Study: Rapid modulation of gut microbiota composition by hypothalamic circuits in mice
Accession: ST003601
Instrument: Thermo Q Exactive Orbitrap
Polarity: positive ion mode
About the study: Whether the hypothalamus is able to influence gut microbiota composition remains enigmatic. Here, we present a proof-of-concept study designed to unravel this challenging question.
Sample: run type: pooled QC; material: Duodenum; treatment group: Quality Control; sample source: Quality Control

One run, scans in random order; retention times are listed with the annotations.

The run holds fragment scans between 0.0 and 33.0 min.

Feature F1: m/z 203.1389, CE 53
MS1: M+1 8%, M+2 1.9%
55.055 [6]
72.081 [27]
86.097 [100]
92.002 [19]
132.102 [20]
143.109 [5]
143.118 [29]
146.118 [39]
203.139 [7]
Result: Ion formula C9H19N2O3+; adduct and structure open. (p = 1.00). Eluted at 7.1 min.
Peak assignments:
  203.139 C9H19N2O3+ precursor
  146.118 C7H16NO2+ (C2H3NO lost)
  143.118 C7H15N2O+ (C2H4O2 lost)
  132.102 C6H14NO2+ (C3H5NO lost)
  86.097 C5H12N+ (C4H7NO3 lost)
  72.081 C4H10N+ (C5H9NO3 lost)
  55.055 C4H7+ (C5H12N2O3 lost)

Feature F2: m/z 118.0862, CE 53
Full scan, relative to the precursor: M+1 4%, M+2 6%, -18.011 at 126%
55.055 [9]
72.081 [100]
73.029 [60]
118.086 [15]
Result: Ion formula C5H12NO2+; adduct and structure open. (p = 1.00). Eluted at 6.6 min.
Peak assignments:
  118.086 C5H12NO2+ precursor
  73.029 C3H5O2+ (C2H7N lost)
  72.081 C4H10N+ (CH2O2 lost)
  55.055 C4H7+ (CH5NO2 lost)

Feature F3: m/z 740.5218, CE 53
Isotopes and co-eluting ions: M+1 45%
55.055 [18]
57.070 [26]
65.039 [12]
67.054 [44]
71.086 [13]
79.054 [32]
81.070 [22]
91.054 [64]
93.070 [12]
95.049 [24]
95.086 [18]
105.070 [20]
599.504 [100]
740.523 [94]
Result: [M+H]+ of PE 36:4, C41H74NO8P (rule-based lipid annotation). Eluted at 6.6 min.
Peak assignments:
  740.523 C41H75NO8P+ precursor
  599.504 C39H67O4+ (C2H8NO4P lost)
  105.070 C8H9+
  95.086 C7H11+
  95.049 C6H7O+
  93.070 C7H9+
  91.054 C7H7+
  81.070 C6H9+
  79.054 C6H7+
  71.086 C5H11+
  67.054 C5H7+
  65.039 C5H5+
  57.070 C4H9+
  55.055 C4H7+

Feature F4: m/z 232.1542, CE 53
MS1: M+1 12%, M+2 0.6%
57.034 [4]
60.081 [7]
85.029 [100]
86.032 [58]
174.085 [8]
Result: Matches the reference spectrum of CAR 4:0: C11H21NO4, ion [M+H]+. Eluted at 7.1 min.
Peak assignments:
  85.029 C4H5O2+ (C7H17NO2 lost)
  60.081 C3H10N+ (C8H12O4 lost)
  57.034 C3H5O+ (C8H17NO3 lost)

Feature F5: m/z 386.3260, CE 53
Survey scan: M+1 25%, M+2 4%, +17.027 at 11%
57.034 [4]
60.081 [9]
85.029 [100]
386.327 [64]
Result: Level 3: CAR 15:0 | C22H43NO4 | [M+H]+. Branching and the place of the chain on the backbone are not determined. Eluted at 5.3 min.
Peak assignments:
  386.327 C22H44NO4+ precursor
  85.029 C4H5O2+
  60.081 C3H10N+
  57.034 C3H5O+

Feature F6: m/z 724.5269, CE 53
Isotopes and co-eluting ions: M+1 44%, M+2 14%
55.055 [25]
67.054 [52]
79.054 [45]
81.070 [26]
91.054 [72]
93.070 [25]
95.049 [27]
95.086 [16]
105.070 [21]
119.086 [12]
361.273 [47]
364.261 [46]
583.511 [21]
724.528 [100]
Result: Lipid PE O-36:5 (C41H74NO7P, [M+H]+); chains and positions are not fixed. (p = 0.94). Eluted at 6.5 min.
Peak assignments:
  724.528 C41H75NO7P+ precursor
  364.261 C18H39NO4P+
  361.273 C23H37O3+
  119.086 C9H11+
  105.070 C8H9+
  95.086 C7H11+
  95.049 C6H7O+
  93.070 C7H9+
  91.054 C7H7+
  81.070 C6H9+
  79.054 C6H7+
  67.054 C5H7+
  55.055 C4H7+

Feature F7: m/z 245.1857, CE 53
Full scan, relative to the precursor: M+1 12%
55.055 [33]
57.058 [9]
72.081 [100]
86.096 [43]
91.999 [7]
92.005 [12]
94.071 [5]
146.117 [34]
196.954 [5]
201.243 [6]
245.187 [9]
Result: Ion C12H25N2O3+, likely [M+H]+ of C12H24N2O3; structure open. (p = 0.96). Eluted at 5.6 min.
Peak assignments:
  245.187 C12H25N2O3+ precursor
  146.117 C7H16NO2+ (C5H9NO lost)
  86.096 C5H12N+ (C7H13NO3 lost)
  72.081 C4H10N+ (C8H15NO3 lost)
  55.055 C4H7+ (C8H18N2O3 lost)

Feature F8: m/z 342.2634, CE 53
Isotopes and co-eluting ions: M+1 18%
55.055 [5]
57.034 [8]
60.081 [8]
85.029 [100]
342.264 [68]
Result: Ion formula C19H36NO4+; adduct and structure open. Class: Fatty Acyls. (p = 1.00). Eluted at 5.6 min.
Peak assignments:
  342.264 C19H36NO4+ precursor
  85.029 C4H5O2+
  60.081 C3H10N+
  57.034 C3H5O+
  55.055 C4H7+

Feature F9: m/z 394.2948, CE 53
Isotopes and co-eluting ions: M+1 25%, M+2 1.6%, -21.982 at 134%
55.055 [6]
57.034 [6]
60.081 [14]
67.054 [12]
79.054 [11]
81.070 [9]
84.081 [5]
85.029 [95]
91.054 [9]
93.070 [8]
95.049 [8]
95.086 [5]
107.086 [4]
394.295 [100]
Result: Ion formula C23H40NO4+; adduct and structure open. Class: Fatty Acyls. (p = 1.00). Eluted at 5.3 min.
Peak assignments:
  394.295 C23H40NO4+ precursor
  107.086 C8H11+
  95.086 C7H11+
  95.049 C6H7O+
  93.070 C7H9+
  91.054 C7H7+
  85.029 C4H5O2+
  84.081 C5H10N+
  81.070 C6H9+
  79.054 C6H7+
  67.054 C5H7+
  60.081 C3H10N+
  57.034 C3H5O+
  55.055 C4H7+

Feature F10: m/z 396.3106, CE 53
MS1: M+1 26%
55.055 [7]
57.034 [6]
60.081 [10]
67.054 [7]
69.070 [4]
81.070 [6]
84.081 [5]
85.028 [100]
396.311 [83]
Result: Ion formula C23H42NO4+; adduct and structure open. (p = 1.00). Eluted at 5.2 min.
Peak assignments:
  396.311 C23H42NO4+ precursor
  85.028 C4H5O2+
  84.081 C5H10N+
  81.070 C6H9+
  69.070 C5H9+
  67.054 C5H7+
  60.081 C3H10N+
  57.034 C3H5O+
  55.055 C4H7+

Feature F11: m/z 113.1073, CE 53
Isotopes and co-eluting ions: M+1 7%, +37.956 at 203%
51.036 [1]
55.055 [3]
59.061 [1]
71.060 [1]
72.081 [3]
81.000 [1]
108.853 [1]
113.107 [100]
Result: Ion formula C6H13N2+; adduct and structure open. (p = 1.00). Eluted at 5.9 min.
Peak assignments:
  113.107 C6H13N2+ precursor
  72.081 C4H10N+ (C2H3N lost)
  71.060 C3H7N2+ (C3H6 lost)
  59.061 C2H7N2+ (C4H6 lost)
  55.055 C4H7+ (C2H6N2 lost)

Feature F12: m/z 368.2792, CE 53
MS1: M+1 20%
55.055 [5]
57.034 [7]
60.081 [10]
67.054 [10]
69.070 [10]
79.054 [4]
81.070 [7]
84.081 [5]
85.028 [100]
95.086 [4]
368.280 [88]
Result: acylcarnitine; CAR 14:2; C21H37NO4; [M+H]+. Double-bond position and branching are not determined. Eluted at 5.3 min.
Peak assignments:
  368.280 C21H38NO4+ precursor
  95.086 C7H11+
  85.028 C4H5O2+
  84.081 C5H10N+
  81.070 C6H9+
  79.054 C6H7+
  69.070 C5H9+
  67.054 C5H7+
  60.081 C3H10N+
  57.034 C3H5O+
  55.055 C4H7+

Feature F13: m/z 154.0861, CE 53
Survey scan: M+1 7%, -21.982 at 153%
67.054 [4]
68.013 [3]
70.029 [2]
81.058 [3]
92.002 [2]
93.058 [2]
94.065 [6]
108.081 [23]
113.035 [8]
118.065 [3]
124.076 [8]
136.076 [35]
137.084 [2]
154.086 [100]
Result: Ion C8H12NO2+, likely [M+H]+ of C8H11NO2; structure open. (p = 0.99). Eluted at 7.0 min.
Peak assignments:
  154.086 C8H12NO2+ precursor
  136.076 C8H10NO+ (H2O lost)
  124.076 C7H10NO+ (CH2O lost)
  118.065 C8H8N+ (2 H2O lost)
  108.081 C7H10N+ (CH2O2 lost)
  94.065 C6H8N+ (C2H4O2 lost)
  70.029 C3H4NO+ (C5H8O lost)
  68.013 C3H2NO+ (C5H10O lost)
  67.054 C5H7+ (C3H5NO2 lost)
Possible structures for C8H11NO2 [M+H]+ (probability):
  4-Deoxypyridoxine, Cc1ncc(CO)c(C)c1O, p=0.36
  5-(hydroxymethyl)-2,6-dimethylpyridin-3-ol, Cc1nc(C)c(CO)cc1O, p=0.04
  4-(hydroxymethyl)-2,5-dimethylpyridin-3-ol, Cc1cnc(C)c(O)c1CO, p=0.03
  none of these, p=0.57

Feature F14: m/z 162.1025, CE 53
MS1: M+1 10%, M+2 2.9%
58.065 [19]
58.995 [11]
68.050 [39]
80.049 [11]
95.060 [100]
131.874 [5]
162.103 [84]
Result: Ion C9H12N3+, likely [M+H]+ of C9H11N3; structure open. (p = 0.98). Eluted at 5.6 min.
Peak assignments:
  162.103 C9H12N3+ precursor
  95.060 C5H7N2+ (C4H5N lost)
  80.049 C5H6N+ (C4H6N2 lost)
  68.050 C4H6N+ (C5H6N2 lost)
  58.065 C3H8N+ (C6H4N2 lost)
Possible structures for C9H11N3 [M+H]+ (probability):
  5-(2-pyrrol-1-ylethyl)-1H-imidazole, c1ccn(CCc2cnc[nH]2)c1, p=0.45
  none of these, p=0.55

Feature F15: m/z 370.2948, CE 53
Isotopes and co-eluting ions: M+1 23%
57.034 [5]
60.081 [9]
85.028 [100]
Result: Ion formula C21H40NO4+; adduct and structure open. (p = 1.00). Eluted at 5.3 min.
Peak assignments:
  85.028 C4H5O2+
  60.081 C3H10N+
  57.034 C3H5O+

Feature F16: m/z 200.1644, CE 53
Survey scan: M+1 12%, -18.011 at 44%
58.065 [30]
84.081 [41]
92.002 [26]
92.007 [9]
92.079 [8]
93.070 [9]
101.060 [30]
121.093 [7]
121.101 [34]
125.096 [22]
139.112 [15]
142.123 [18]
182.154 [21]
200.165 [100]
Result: Tentative composition C11H22NO2+. (p = 0.79). Eluted at 5.5 min.
Peak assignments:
  200.165 C11H22NO2+ precursor
  182.154 C11H20NO+ (H2O lost)
  142.123 C8H16NO+ (C3H6O lost)
  139.112 C9H15O+ (C2H7NO lost)
  125.096 C8H13O+ (C3H9NO lost)
  121.101 C9H13+ (C2H9NO2 lost)
  101.060 C5H9O2+ (C6H13N lost)
  93.070 C7H9+ (C4H13NO2 lost)
  84.081 C5H10N+ (C6H12O2 lost)
  58.065 C3H8N+ (C8H14O2 lost)

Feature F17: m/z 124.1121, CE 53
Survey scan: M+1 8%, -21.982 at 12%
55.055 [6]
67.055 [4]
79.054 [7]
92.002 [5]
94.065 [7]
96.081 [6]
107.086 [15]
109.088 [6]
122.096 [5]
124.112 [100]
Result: Ion C8H14N+, likely [M+H]+ of C8H13N; structure open. (p = 0.72). Eluted at 5.4 min.
Peak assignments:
  124.112 C8H14N+ precursor
  107.086 C8H11+ (NH3 lost)
  96.081 C6H10N+ (C2H4 lost)
  94.065 C6H8N+ (C2H6 lost)
  79.054 C6H7+ (C2H7N lost)
  67.055 C5H7+ (C3H7N lost)
  55.055 C4H7+ (C4H7N lost)

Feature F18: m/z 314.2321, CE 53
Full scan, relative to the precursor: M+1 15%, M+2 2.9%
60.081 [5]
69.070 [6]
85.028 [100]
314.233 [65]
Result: Ion formula C17H32NO4+; adduct and structure open. Class: Fatty Acyls. (p = 1.00). Eluted at 6.0 min.
Peak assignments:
  314.233 C17H32NO4+ precursor
  85.028 C4H5O2+
  69.070 C5H9+
  60.081 C3H10N+

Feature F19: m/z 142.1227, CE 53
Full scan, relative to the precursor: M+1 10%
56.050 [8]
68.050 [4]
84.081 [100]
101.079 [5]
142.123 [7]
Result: Ion formula C8H16NO+; adduct and structure open. (p = 1.00). Eluted at 6.3 min.
Peak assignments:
  142.123 C8H16NO+ precursor
  84.081 C5H10N+ (C3H6O lost)
  68.050 C4H6N+ (C4H10O lost)
  56.050 C3H6N+ (C5H10O lost)

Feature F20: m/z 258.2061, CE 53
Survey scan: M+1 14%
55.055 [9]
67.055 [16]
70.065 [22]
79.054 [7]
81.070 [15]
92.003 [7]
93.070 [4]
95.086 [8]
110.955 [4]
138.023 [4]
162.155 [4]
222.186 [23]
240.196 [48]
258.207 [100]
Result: Ion C14H28NO3+, likely [M+H]+ of C14H27NO3; structure open. (p = 0.96). Eluted at 5.7 min.
Peak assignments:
  258.207 C14H28NO3+ precursor
  240.196 C14H26NO2+ (H2O lost)
  222.186 C14H24NO+ (2 H2O lost)
  95.086 C7H11+ (C7H17NO3 lost)
  93.070 C7H9+ (C7H19NO3 lost)
  81.070 C6H9+ (C8H19NO3 lost)
  79.054 C6H7+ (C8H21NO3 lost)
  70.065 C4H8N+ (C10H20O3 lost)
  67.055 C5H7+ (C9H21NO3 lost)
  55.055 C4H7+
Possible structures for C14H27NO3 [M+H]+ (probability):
  CC1NC(CCCCCCCC(=O)O)CCC1O, p=0.46
  none of these, p=0.54

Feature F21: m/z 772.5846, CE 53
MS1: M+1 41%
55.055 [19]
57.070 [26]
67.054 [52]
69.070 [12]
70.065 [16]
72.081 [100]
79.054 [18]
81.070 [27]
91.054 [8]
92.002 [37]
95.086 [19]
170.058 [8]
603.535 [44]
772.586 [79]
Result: [M+H]+ of C43H82NO8P: CCCCCCCCC=CCCCCCCCC(=O)OCC(COP(=O)(O)OCCN(C)C)OC(=O)CCCCCCCC=CCCCCCCCC, or an isomer much like it. (p = 0.95). Eluted at 6.9 min.
Peak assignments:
  772.586 C43H83NO8P+ precursor
  603.535 C39H71O4+ (C4H12NO4P lost)
  170.058 C4H13NO4P+
  95.086 C7H11+
  91.054 C7H7+
  81.070 C6H9+
  79.054 C6H7+
  72.081 C4H10N+
  70.065 C4H8N+
  69.070 C5H9+
  67.054 C5H7+
  57.070 C4H9+
  55.055 C4H7+
Possible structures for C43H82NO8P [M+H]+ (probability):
  CCCCCCCCC=CCCCCCCCC(=O)OCC(COP(=O)(O)OCCN(C)C)OC(=O)CCCCCCCC=CCCCCCCCC, p=0.20
  PE-NMe2(22:2(13Z,16Z)/14:0), CCCCCC=CCC=CCCCCCCCCCCCC(=O)OCC(COP(=O)(O)OCCN(C)C)OC(=O)CCCCCCCCCCCCC, p=0.06
  PE-NMe2(14:0/22:2(13Z,16Z)), CCCCCC=CCC=CCCCCCCCCCCCC(=O)OC(COC(=O)CCCCCCCCCCCCC)COP(=O)(O)OCCN(C)C, p=0.06
  PE-NMe2(20:2(11Z,14Z)/16:0), CCCCCC=CCC=CCCCCCCCCCC(=O)OCC(COP(=O)(O)OCCN(C)C)OC(=O)CCCCCCCCCCCCCCC, p=0.04
  PE-NMe2(16:0/20:2(11Z,14Z)), CCCCCC=CCC=CCCCCCCCCCC(=O)OC(COC(=O)CCCCCCCCCCCCCCC)COP(=O)(O)OCCN(C)C, p=0.04
  none of these, p=0.60

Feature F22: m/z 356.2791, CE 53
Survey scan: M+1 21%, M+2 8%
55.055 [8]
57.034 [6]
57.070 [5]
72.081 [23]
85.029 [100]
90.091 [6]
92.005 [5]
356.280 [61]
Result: Ion formula C20H38NO4+; adduct and structure open. (p = 1.00). Eluted at 5.5 min.
Peak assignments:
  356.280 C20H38NO4+ precursor
  90.091 C4H12NO+
  85.029 C4H5O2+
  72.081 C4H10N+
  57.070 C4H9+
  57.034 C3H5O+
  55.055 C4H7+

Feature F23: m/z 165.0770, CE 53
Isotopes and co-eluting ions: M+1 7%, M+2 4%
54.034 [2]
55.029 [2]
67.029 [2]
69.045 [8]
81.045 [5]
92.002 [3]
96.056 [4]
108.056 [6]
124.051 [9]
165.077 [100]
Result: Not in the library, but it fragments like 7-methylxanthine (Cn1cnc2[nH]c(=O)[nH]c(=O)c21) offset by -1.9793 = +CH2 -O. (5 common, 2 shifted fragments) Formula C7H8N4O, [M+H]+. The scaffold is a hypothesis. Eluted at 5.3 min.
Peak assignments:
  165.077 C7H9N4O+ precursor
  124.051 C5H6N3O+ (C2H3N lost)
  96.056 C4H6N3+ (C3H3NO lost)
  81.045 C4H5N2+ (C3H4N2O lost)
  69.045 C3H5N2+ (C4H4N2O lost)
  67.029 C3H3N2+ (C4H6N2O lost)
  55.029 C2H3N2+ (C5H6N2O lost)
  54.034 C3H4N+ (C4H5N3O lost)

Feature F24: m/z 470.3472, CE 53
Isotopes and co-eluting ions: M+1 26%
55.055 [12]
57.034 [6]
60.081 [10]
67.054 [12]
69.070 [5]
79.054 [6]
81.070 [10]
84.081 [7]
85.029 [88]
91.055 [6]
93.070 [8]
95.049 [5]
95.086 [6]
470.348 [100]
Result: Fragments are those of a acylcarnitine. Mass fits CAR 19:2;O2, C26H47NO6, as [M+H]+. Only the carbons, unsaturation and extra oxygens of the chain are known. Eluted at 5.4 min.
Peak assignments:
  470.348 C26H48NO6+ precursor
  95.086 C7H11+
  95.049 C6H7O+
  93.070 C7H9+
  91.055 C7H7+
  85.029 C4H5O2+
  84.081 C5H10N+
  81.070 C6H9+
  79.054 C6H7+
  69.070 C5H9+
  67.054 C5H7+
  60.081 C3H10N+
  57.034 C3H5O+
  55.055 C4H7+

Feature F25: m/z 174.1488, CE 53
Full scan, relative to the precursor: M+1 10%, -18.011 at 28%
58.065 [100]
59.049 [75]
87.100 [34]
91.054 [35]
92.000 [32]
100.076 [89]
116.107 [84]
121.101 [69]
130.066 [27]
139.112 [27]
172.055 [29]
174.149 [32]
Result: Ion formula C9H20NO2+; adduct and structure open. (p = 0.99). Eluted at 5.9 min.
Peak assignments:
  174.149 C9H20NO2+ precursor
  139.112 C9H15O+ (H2O + NH3 lost)
  121.101 C9H13+ (2 H2O + NH3 lost)
  116.107 C6H14NO+ (C3H6O lost)
  100.076 C5H10NO+ (C4H10O lost)
  91.054 C7H7+ (C2H13NO2 lost)
  59.049 C3H7O+ (C6H13NO lost)
  58.065 C3H8N+ (C6H12O2 lost)

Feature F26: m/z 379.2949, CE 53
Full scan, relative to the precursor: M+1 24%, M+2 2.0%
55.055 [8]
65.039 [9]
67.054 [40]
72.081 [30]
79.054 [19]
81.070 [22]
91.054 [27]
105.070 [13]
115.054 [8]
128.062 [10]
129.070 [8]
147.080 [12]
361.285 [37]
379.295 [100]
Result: Best formula C22H38N2O3 as [M+H]+; not identified further. Eluted at 7.1 min.
Peak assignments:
  379.295 C22H39N2O3+ precursor
  361.285 C22H37N2O2+ (H2O lost)
  147.080 C10H11O+
  129.070 C10H9+
  128.062 C10H8+•
  115.054 C9H7+
  105.070 C8H9+
  91.054 C7H7+
  81.070 C6H9+
  79.054 C6H7+
  72.081 C4H10N+
  67.054 C5H7+
  65.039 C5H5+
  55.055 C4H7+

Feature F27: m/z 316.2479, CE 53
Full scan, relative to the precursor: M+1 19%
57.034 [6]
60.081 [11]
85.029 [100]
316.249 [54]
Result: Ion formula C17H34NO4+; adduct and structure open. Class: Fatty Acyls. (p = 1.00). Eluted at 5.7 min.
Peak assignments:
  316.249 C17H34NO4+ precursor
  85.029 C4H5O2+
  60.081 C3H10N+
  57.034 C3H5O+

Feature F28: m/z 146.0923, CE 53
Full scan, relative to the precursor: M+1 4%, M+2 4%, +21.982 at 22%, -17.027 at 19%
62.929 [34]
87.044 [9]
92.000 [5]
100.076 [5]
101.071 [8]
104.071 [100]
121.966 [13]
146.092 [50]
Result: Ion C5H12N3O2+, likely [M+H]+ of C5H11N3O2; structure open. (p = 0.94). Eluted at 7.1 min.
Peak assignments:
  146.092 C5H12N3O2+ precursor
  104.071 C4H10NO2+ (CH2N2 lost)
  101.071 C4H9N2O+ (CH3NO lost)
  87.044 C4H7O2+ (CH5N3 lost)
Possible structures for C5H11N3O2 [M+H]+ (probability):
  Creatine methyl ester, COC(=O)CN(C)C(=N)N, p=0.13
  none of these, p=0.87

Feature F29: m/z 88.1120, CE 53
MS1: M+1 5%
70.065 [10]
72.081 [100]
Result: Ion formula C5H14N+; adduct and structure open. (p = 0.99). Eluted at 6.2 min.
Peak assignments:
  72.081 C4H10N+ (CH4 lost)

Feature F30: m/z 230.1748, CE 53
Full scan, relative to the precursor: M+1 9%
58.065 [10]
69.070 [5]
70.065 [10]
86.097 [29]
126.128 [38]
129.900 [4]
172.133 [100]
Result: Ion C12H24NO3+, likely [M+H]+ of C12H23NO3; structure open. (p = 0.93). Eluted at 6.4 min.
Peak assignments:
  172.133 C9H18NO2+ (C3H6O lost)
  126.128 C8H16N+ (C4H8O3 lost)
  86.097 C5H12N+ (C7H12O3 lost)
  70.065 C4H8N+ (C8H16O3 lost)
  69.070 C5H9+ (C7H15NO3 lost)
  58.065 C3H8N+ (C9H16O3 lost)
Possible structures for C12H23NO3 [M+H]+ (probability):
  4-methyl-2-[(2-methyl-4-oxopentan-2-yl)amino]pentanoic acid, CC(=O)CC(C)(C)NC(CC(C)C)C(=O)O, p=0.08
  CCC(C)C(NC(C)(C)CC(C)=O)C(=O)O (in silico), p=0.05
  none of these, p=0.87

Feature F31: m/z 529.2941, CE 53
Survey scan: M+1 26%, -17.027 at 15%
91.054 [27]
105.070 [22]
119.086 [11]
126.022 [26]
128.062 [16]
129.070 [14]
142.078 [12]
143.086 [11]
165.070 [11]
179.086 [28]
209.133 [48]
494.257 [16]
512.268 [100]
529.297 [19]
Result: Tentative composition C26H45N2O7S+. (p = 0.52). Eluted at 6.0 min.
Peak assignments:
  529.297 C26H45N2O7S+ precursor
  512.268 C26H42NO7S+ (NH3 lost)
  494.257 C26H40NO6S+ (H2O + NH3 lost)
  209.133 C16H17+
  143.086 C11H11+
  142.078 C11H10+•
  129.070 C10H9+
  128.062 C10H8+•
  126.022 C2H8NO3S+
  119.086 C9H11+
  105.070 C8H9+
  91.054 C7H7+
